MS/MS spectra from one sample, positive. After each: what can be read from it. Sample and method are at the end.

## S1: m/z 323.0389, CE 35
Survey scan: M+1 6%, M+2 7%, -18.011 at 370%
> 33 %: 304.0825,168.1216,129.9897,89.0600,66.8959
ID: Composition C10H12KN4O6+; not identified further. This ion alone may not settle the call. (p = 0.95). Retention time: 210 s.
Peak assignments: m/z 89.0600 C4H9O2+

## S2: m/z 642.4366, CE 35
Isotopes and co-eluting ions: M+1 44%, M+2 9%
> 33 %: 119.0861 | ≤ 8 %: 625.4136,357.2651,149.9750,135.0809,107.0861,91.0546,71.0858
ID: Formula only (level 4): C38H56O7, [M+NH4]+. Retention time: 63 s.
Peak assignments: m/z 119.0861 C9H11+; m/z 625.4136 C38H57O7+ loss of NH3

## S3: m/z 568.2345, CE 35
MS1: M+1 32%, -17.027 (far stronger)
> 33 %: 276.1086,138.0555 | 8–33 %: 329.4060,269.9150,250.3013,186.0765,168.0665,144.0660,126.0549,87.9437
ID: Composition C22H38N3O14+; not identified further. (p = 0.93). Retention time: 182 s.
Peak assignments: m/z 126.0549 C6H8NO2+; m/z 138.0555 C7H8NO2+; m/z 144.0660 C6H10NO3+; m/z 168.0665 C8H10NO3+; m/z 186.0765 C8H12NO4+; m/z 276.1086 C11H18NO7+

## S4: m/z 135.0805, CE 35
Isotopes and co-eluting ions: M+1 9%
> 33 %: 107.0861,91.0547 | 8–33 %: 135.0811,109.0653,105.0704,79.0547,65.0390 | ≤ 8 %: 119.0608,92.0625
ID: Composition C9H11O+; not identified further. (p = 1.00). Retention time: 68 s.
Peak assignments: m/z 65.0390 C5H5+ loss of C4H6O; m/z 79.0547 C6H7+ loss of C3H4O; m/z 91.0547 C7H7+ loss of C2H4O; m/z 105.0704 C8H9+ loss of CH2O; m/z 107.0861 C8H11+ loss of CO; m/z 109.0653 C7H9O+ loss of C2H2; m/z 135.0811 precursor

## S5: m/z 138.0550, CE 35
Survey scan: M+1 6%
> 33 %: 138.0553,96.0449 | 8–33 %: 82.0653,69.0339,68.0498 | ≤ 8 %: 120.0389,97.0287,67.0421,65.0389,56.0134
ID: Composition C7H8NO2+; not identified further. May be an in-source fragment. (p = 1.00). Retention time: 179 s.
Peak assignments: m/z 56.0134 C2H2NO+ loss of C5H6O; m/z 68.0498 C4H6N+ loss of C3H2O2; m/z 69.0339 C4H5O+ loss of C3H3NO; m/z 82.0653 C5H8N+ loss of C2O2; m/z 96.0449 C5H6NO+ loss of C2H2O; m/z 97.0287 C5H5O2+ loss of C2H3N; m/z 138.0553 precursor

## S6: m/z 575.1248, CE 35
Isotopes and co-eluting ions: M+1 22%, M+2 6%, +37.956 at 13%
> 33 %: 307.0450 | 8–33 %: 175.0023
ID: Composition C20H24KN8O10+; not identified further. This ion alone may not settle the call. (p = 0.94). Retention time: 222 s.
Peak assignments: m/z 175.0023 C5H4KN4O+

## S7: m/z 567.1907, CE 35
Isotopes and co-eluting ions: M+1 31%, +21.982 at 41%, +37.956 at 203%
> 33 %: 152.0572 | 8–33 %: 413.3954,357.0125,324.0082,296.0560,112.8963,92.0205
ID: Likely formula C10H13N5O5 ([2M+H]+, ion C20H27N10O10+). This ion alone may not settle the call. (p = 0.91). Retention time: 301 s.
Peak assignments: m/z 152.0572 C5H6N5O+

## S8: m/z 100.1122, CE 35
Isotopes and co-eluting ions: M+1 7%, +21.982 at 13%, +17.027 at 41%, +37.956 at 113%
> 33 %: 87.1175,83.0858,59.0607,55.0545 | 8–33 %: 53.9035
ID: Composition C6H14N+; not identified further. Class: Organonitrogen compounds. (p = 1.00). Retention time: 306 s.
Peak assignments: m/z 55.0545 C4H7+ loss of C2H7N; m/z 83.0858 C6H11+ loss of NH3

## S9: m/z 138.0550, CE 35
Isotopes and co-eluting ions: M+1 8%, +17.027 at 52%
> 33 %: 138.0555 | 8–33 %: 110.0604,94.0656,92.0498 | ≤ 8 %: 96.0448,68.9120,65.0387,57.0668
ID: Composition C7H8NO2+; not identified further. (p = 1.00). Retention time: 323 s.
Peak assignments: m/z 65.0387 C5H5+ loss of C2H3NO2; m/z 92.0498 C6H6N+ loss of CH2O2; m/z 94.0656 C6H8N+ loss of CO2; m/z 96.0448 C5H6NO+ loss of C2H2O; m/z 110.0604 C6H8NO+ loss of CO; m/z 138.0555 precursor

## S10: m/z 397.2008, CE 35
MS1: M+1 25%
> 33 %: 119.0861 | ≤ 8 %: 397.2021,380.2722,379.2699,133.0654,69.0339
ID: Composition C24H29O5+; not identified further. (p = 0.96). Retention time: 68 s.
Structure candidates for C24H30O6 [M+H-H2O]+, most likely first: Dimethyldibenzylidene sorbitol, Cc1ccc(C2OC3COC(c4ccc(C)c(C)c4)OC3C(C(O)CO)O2)cc1C (21%); Cc1ccc(C)c(C2OC3COC(c4cc(C)ccc4C)OC3C(C(O)CO)O2)c1 (7%); none of these (72%)
Peak assignments: m/z 119.0861 C9H11+; m/z 397.2021 precursor

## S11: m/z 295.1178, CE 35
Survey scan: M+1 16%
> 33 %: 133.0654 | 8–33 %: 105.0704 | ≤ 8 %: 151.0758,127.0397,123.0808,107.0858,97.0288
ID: Composition C15H19O6+; not identified further. (p = 1.00). Retention time: 68 s.
Peak assignments: m/z 97.0288 C5H5O2+ loss of C10H14O4; m/z 105.0704 C8H9+ loss of C7H10O6; m/z 133.0654 C9H9O+ loss of C6H10O5

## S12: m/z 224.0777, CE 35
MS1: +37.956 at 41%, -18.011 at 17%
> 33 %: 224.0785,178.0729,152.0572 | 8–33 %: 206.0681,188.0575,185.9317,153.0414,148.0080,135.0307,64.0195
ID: Likely formula C8H9N5O3 ([M+H]+, ion C8H10N5O3+). (p = 0.96). Retention time: 212 s.
Structure candidates for C8H9N5O3 [M+H]+, most likely first: CC(O)C(=O)Nc1nc2nc[nH]c2c(=O)[nH]1 (in silico) (9%); N2-Carboxyethyl-guanine, O=C(O)CCNc1nc2nc[nH]c2c(=O)[nH]1 (6%); none of these (85%)
Peak assignments: m/z 135.0307 C5H3N4O+ loss of C3H7NO2; m/z 152.0572 C5H6N5O+ loss of C3H4O2; m/z 153.0414 C5H5N4O2+ loss of C3H5NO; m/z 178.0729 C7H8N5O+ loss of CH2O2; m/z 188.0575 C8H6N5O+ loss of 2 H2O; m/z 206.0681 C8H8N5O2+ loss of H2O; m/z 224.0785 precursor

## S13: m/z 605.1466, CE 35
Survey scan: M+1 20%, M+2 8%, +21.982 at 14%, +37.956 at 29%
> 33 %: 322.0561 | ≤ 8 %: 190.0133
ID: Composition C20H26KN10O10+; not identified further. This ion alone may not settle the call. (p = 0.90). Retention time: 296 s.

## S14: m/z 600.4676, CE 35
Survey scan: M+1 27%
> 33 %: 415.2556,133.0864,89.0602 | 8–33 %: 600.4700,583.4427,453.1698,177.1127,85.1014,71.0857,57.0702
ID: [M+NH4]+, C30H62O10, CCCCCCCCCCCCOCCOCCOCCOCCOCCOCCOCCOCCOCCO, Polidocanol [level 2] Chain, branch and double-bond positions are not determined. Retention time: 71 s.
Peak assignments: m/z 57.0702 C4H9+; m/z 71.0857 C5H11+; m/z 85.1014 C6H13+; m/z 89.0602 C4H9O2+; m/z 133.0864 C6H13O3+; m/z 177.1127 C8H17O4+; m/z 583.4427 C30H63O10+ loss of NH3; m/z 600.4700 precursor

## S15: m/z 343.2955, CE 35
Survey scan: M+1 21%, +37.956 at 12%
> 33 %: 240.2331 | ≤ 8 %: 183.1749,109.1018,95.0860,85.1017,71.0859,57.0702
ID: C19H39N2O3, seen as [M]+. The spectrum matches Lauramidopropyl betaine, CCCCCCCCCCCC(=O)NCCC[N+](C)(C)CC(=O)O (MSI level 2). Chain, branch and double-bond positions are not determined. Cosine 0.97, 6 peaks. Retention time: 83 s.
Peak assignments: m/z 57.0702 C4H9+; m/z 71.0859 C5H11+; m/z 85.1017 C6H13+; m/z 95.0860 C7H11+; m/z 109.1018 C8H13+; m/z 240.2331 C15H30NO+ loss of C4H9NO2

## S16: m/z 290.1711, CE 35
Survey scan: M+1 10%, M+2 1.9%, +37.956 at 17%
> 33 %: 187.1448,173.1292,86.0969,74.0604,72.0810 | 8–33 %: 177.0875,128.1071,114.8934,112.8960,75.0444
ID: Likely formula C12H23N3O5 ([M+H]+, ion C12H24N3O5+). (p = 0.96). Retention time: 191 s.
Peak assignments: m/z 72.0810 C4H10N+; m/z 74.0604 C3H8NO+; m/z 75.0444 C3H7O2+; m/z 86.0969 C5H12N+; m/z 128.1071 C7H14NO+ loss of C5H10N2O4; m/z 173.1292 C8H17N2O2+ loss of C4H7NO3; m/z 177.0875 C6H13N2O4+ loss of C6H11NO; m/z 187.1448 C9H19N2O2+ loss of C3H5NO3

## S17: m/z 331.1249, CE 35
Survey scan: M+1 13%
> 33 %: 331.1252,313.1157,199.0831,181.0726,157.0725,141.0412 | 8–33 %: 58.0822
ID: Likely formula C12H18N4O7 ([M+H]+, ion C12H19N4O7+). (p = 0.84). Retention time: 168 s.
Peak assignments: m/z 141.0412 C4H5N4O2+ loss of C8H14O5; m/z 157.0725 C5H9N4O2+ loss of C7H10O5; m/z 181.0726 C7H9N4O2+ loss of C5H10O5; m/z 199.0831 C7H11N4O3+ loss of C5H8O4; m/z 313.1157 C12H17N4O6+ loss of H2O; m/z 331.1252 precursor

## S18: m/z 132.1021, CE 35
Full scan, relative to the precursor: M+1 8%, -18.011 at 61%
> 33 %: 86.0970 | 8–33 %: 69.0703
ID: Composition C6H14NO2+; not identified further. Class: Carboxylic acids and derivatives. May be an in-source fragment. (p = 1.00). Retention time: 296 s.
Peak assignments: m/z 69.0703 C5H9+ loss of CH5NO2; m/z 86.0970 C5H12N+ loss of CH2O2

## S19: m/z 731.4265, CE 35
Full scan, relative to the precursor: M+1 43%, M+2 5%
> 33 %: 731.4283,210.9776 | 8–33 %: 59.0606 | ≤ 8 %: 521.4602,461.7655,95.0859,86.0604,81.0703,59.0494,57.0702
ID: Tentative composition C36H69KO10P+. Retention time: 61 s.
Peak assignments: m/z 59.0494 C3H7O+; m/z 95.0859 C7H11+; m/z 210.9776 C3H9KO6P+; m/z 521.4602 C33H61O4+; m/z 731.4283 precursor

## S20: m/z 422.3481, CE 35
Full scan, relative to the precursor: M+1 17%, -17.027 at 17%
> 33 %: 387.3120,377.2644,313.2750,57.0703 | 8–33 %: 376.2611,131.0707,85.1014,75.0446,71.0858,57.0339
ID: Likely formula C22H44O6 ([M+NH4]+, ion C22H48NO6+). (p = 1.00). Retention time: 71 s.
Structure candidates for C22H44O6 [M+NH4]+, most likely first: [3-(2,3-dihydroxypropoxy)-2-hydroxypropyl] hexadecanoate, CCCCCCCCCCCCCCCC(=O)OCC(O)COCC(O)CO (43%); [2-(2,3-dihydroxypropoxy)-3-hydroxypropyl] hexadecanoate, CCCCCCCCCCCCCCCC(=O)OCC(CO)OCC(O)CO (5%); CCCCCCCCCCCCCCCC(=O)OC(CO)COCC(O)CO (in silico) (4%); CC(C)CCCCCCCCCCCCC(=O)OCC(O)COCC(O)CO (4%); none of these (44%)
Peak assignments: m/z 57.0339 C3H5O+; m/z 57.0703 C4H9+; m/z 71.0858 C5H11+; m/z 75.0446 C3H7O2+; m/z 85.1014 C6H13+; m/z 131.0707 C6H11O3+; m/z 313.2750 C19H37O3+ loss of C3H11NO3; m/z 387.3120 C22H43O5+ loss of H2O + NH3

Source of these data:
Organism or sample type: Vibrio cholerae
Instrument: Thermo Fusion Orbitrap
Material: bacterial cells
Method: hilic pos
Strain: N16961 background
Sample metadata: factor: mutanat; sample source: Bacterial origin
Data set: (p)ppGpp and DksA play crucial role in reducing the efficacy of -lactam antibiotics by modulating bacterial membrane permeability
